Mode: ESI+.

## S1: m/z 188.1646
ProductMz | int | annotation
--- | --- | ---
55.0546 | 0.28 | C4H7+
57.0702 | 0.16 | C4H9+
67.0544 | 0.18 | C5H7+
69.0700 | 1.00 | C5H9+
72.9371 | 0.23 | 
79.0542 | 0.16 | C6H7+
81.0699 | 0.22 | C6H9+
83.0855 | 0.22 | C6H11+
86.0600 | 0.12 | 
93.0699 | 0.24 | C7H9+
95.0160 | 0.14 | 
95.0856 | 0.18 | C7H11+
97.0648 | 0.28 | C6H9O+
100.0759 | 0.11 | C5H10NO+
107.0855 | 0.29 | C8H11+
109.1012 | 0.13 | C8H13+
111.1167 | 0.13 | C8H15+
113.9637 | 0.33 | 
116.9633 | 0.21 | 
123.9643 | 0.20 | 
128.1433 | 0.44 | C8H18N+
135.1169 | 0.72 | C10H15+
142.1227 | 0.17 | 
142.1590 | 0.16 | 
153.1274 | 0.59 | C10H17O+
164.9841 | 0.57 | 
170.1541 | 0.21 | 
188.1645 | 0.18 | precursor
Annotation: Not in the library, but it fragments like 3-Hydroxydecanoic acid (CCCCCCCC(O)CC(=O)O) offset by -0.9840 = +HN -O. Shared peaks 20, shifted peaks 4. Formula C10H21NO2, [M+H]+. Treat the relationship as a lead only. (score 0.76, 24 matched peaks). It comes off at 2.5 min.

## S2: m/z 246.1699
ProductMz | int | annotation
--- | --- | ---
55.0546 | 0.34 | C4H7+
67.0544 | 0.54 | C5H7+
69.0700 | 0.41 | C5H9+
70.0653 | 0.14 | C4H8N+
71.0493 | 0.19 | C4H7O+
74.0601 | 0.15 | C3H8NO+
79.0542 | 0.17 | C6H7+
81.0700 | 1.00 | C6H9+
83.0855 | 0.27 | C6H11+
85.0648 | 0.36 | C5H9O+
91.0541 | 0.18 | C7H7+
95.0856 | 0.96 | C7H11+
105.0700 | 0.15 | C8H9+
109.1012 | 0.19 | C8H13+
119.0856 | 0.22 | C9H11+
120.0809 | 0.13 | C8H10N+
121.1008 | 0.12 | C9H13+
123.1168 | 0.15 | C9H15+
142.1592 | 0.90 | C9H20N+
147.1170 | 0.58 | C11H15+
165.1278 | 0.33 | C11H17O+
175.1483 | 0.16 | 
182.1545 | 0.15 | C11H20NO+
183.1380 | 0.58 | C11H19O2+
200.1644 | 0.39 | C11H22NO2+
201.1487 | 0.36 | C11H21O3+
210.1493 | 0.23 | C12H20NO2+
211.1333 | 0.16 | C12H19O3+
Annotation: The ion is C12H24NO4+. It comes off at 2.5 min.

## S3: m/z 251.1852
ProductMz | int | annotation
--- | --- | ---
55.0546 | 0.15 | C4H7+
57.0701 | 0.19 | C4H9+
59.0494 | 1.00 | C3H7O+
67.0543 | 0.22 | C5H7+
69.0448 | 0.35 | 
69.0701 | 0.11 | C5H9+
79.0542 | 0.19 | C6H7+
81.0700 | 0.32 | C6H9+
85.0649 | 0.12 | C5H9O+
89.0598 | 0.49 | C4H9O2+
91.0542 | 0.13 | C7H7+
93.0700 | 0.29 | C7H9+
95.0491 | 0.11 | C6H7O+
95.0854 | 0.20 | C7H11+
99.0440 | 0.12 | C5H7O2+
105.0701 | 0.20 | C8H9+
107.0852 | 0.18 | C8H11+
111.0805 | 0.11 | C7H11O+
117.0911 | 0.16 | C6H13O2+
121.1010 | 0.10 | C9H13+
123.0806 | 0.17 | C8H11O+
125.0963 | 0.14 | C8H13O+
131.0853 | 0.12 | C10H11+
133.1011 | 0.18 | C10H13+
135.0808 | 0.10 | C9H11O+
151.1120 | 0.12 | C10H15O+
169.1222 | 0.14 | C10H17O2+
233.1538 | 0.16 | 
Annotation: Likely formula C12H26O5 ([M+H]+, ion C12H27O5+). It comes off at 2.5 min.

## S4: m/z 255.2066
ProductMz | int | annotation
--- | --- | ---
55.0545 | 0.05 | C4H7+
57.0702 | 0.06 | C4H9+
67.0544 | 0.06 | C5H7+
69.0448 | 0.98 | C3H5N2+
69.0700 | 0.07 | C5H9+
79.0543 | 0.04 | C6H7+
81.0699 | 0.09 | C6H9+
83.0856 | 0.04 | C6H11+
91.0542 | 0.02 | 
93.0698 | 0.05 | C7H9+
95.0855 | 0.10 | C7H11+
97.0647 | 0.03 | 
107.0854 | 0.03 | 
109.1012 | 0.04 | 
121.1012 | 0.03 | 
135.1167 | 0.03 | 
219.1380 | 0.03 | 
237.1468 | 0.04 | 
237.1966 | 0.30 | C14H25N2O+
255.2070 | 1.00 | precursor
Annotation: The ion is C14H27N2O2+. It comes off at 2.5 min.

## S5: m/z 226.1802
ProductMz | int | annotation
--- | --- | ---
55.0546 | 0.44 | C4H7+
57.0702 | 0.24 | C4H9+
67.0543 | 0.68 | C5H7+
69.0699 | 0.57 | C5H9+
70.0652 | 0.48 | 
79.0542 | 0.47 | C6H7+
81.0699 | 1.00 | C6H9+
83.0854 | 0.30 | C6H11+
84.0444 | 0.56 | 
93.0699 | 0.49 | C7H9+
95.0856 | 0.98 | C7H11+
107.0854 | 0.59 | C8H11+
113.9637 | 0.40 | 
114.9564 | 0.60 | 
115.9641 | 0.32 | 
116.9719 | 0.49 | 
117.9800 | 0.27 | 
128.1433 | 0.46 | 
131.0856 | 0.44 | C10H11+
143.9194 | 0.55 | 
143.9587 | 0.38 | 
161.9697 | 0.35 | 
173.1324 | 0.70 | C13H17+
181.0972 | 0.23 | 
191.1433 | 0.23 | C13H19O+
208.1327 | 0.43 | 
209.0923 | 0.30 | 
226.1807 | 0.96 | precursor
Annotation: The ion is C13H24NO2+. It comes off at 2.5 min.

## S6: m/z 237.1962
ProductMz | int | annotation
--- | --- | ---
55.0546 | 0.04 | C4H7+
57.0702 | 0.02 | 
61.0109 | 0.11 | 
67.0544 | 0.06 | C5H7+
69.0449 | 0.96 | C3H5N2+
69.0700 | 0.04 | C5H9+
79.0543 | 0.02 | 
81.0699 | 0.07 | C6H9+
83.0856 | 0.02 | 
93.0698 | 0.02 | 
95.0855 | 0.10 | C7H11+
109.1011 | 0.03 | 
152.0166 | 0.04 | 
177.0118 | 0.14 | 
237.1962 | 1.00 | precursor
Annotation: Likely formula C14H24N2O ([M+H]+, ion C14H25N2O+). It comes off at 2.6 min.

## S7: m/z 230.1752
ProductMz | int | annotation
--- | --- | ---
55.0546 | 0.09 | C4H7+
57.0702 | 0.05 | C4H9+
67.0543 | 0.08 | C5H7+
69.0700 | 0.17 | C5H9+
79.0542 | 0.04 | 
81.0699 | 0.12 | C6H9+
83.0855 | 0.17 | C6H11+
86.0601 | 0.02 | 
93.0699 | 0.10 | C7H9+
95.0855 | 0.06 | C7H11+
97.0648 | 0.05 | C6H9O+
97.1013 | 0.02 | 
100.0757 | 0.03 | 
107.0856 | 0.09 | C8H11+
109.1013 | 0.03 | 
111.0805 | 0.04 | C7H11O+
114.0913 | 0.03 | 
121.1013 | 0.05 | C9H13+
142.1591 | 0.09 | C9H20N+
149.1325 | 0.18 | C11H17+
159.1169 | 0.03 | 
166.1591 | 0.20 | C11H20N+
167.1432 | 0.07 | C11H19O+
184.1697 | 0.06 | C11H22NO+
194.1540 | 0.14 | C12H20NO+
212.1646 | 1.00 | C12H22NO2+
213.1485 | 0.03 | 
Annotation: Likely formula C12H23NO3 ([M+H]+, ion C12H24NO3+). Likely class: Fatty Acyls. It comes off at 2.5 min.
Chance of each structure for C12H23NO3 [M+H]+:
12-amino-12-oxododecanoic acid, NC(=O)CCCCCCCCCCC(=O)O (in silico) (21%)
none of these (79%)

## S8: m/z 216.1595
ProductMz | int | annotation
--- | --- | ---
55.0545 | 0.06 | C4H7+
57.0702 | 0.04 | C4H9+
67.0544 | 0.08 | C5H7+
69.0699 | 0.25 | C5H9+
72.0808 | 0.04 | C4H10N+
79.0541 | 0.06 | C6H7+
81.0699 | 0.09 | C6H9+
83.0854 | 0.06 | C6H11+
92.9001 | 0.09 | 
93.0699 | 0.11 | C7H9+
95.0856 | 0.07 | C7H11+
97.0648 | 0.09 | C6H9O+
100.0758 | 0.06 | C5H10NO+
107.0855 | 0.10 | C8H11+
111.0804 | 0.04 | 
111.1169 | 0.04 | C8H15+
114.0912 | 0.04 | C6H12NO+
121.1010 | 0.04 | C9H13+
133.9268 | 0.19 | 
135.1168 | 0.23 | C10H15+
151.9377 | 0.11 | 
152.1434 | 0.20 | C10H18N+
153.1274 | 0.11 | C10H17O+
170.1537 | 0.08 | C10H20NO+
174.9536 | 0.05 | 
180.1382 | 0.14 | C11H18NO+
198.1489 | 1.00 | C11H20NO2+
198.1847 | 0.07 | 
Annotation: Likely formula C11H21NO3 ([M+H]+, ion C11H22NO3+). It comes off at 2.5 min.

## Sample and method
Mass spectrometer: Q Exactive
This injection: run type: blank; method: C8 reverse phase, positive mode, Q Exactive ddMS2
Data set: Mice GIMap Small-Intestine Positive
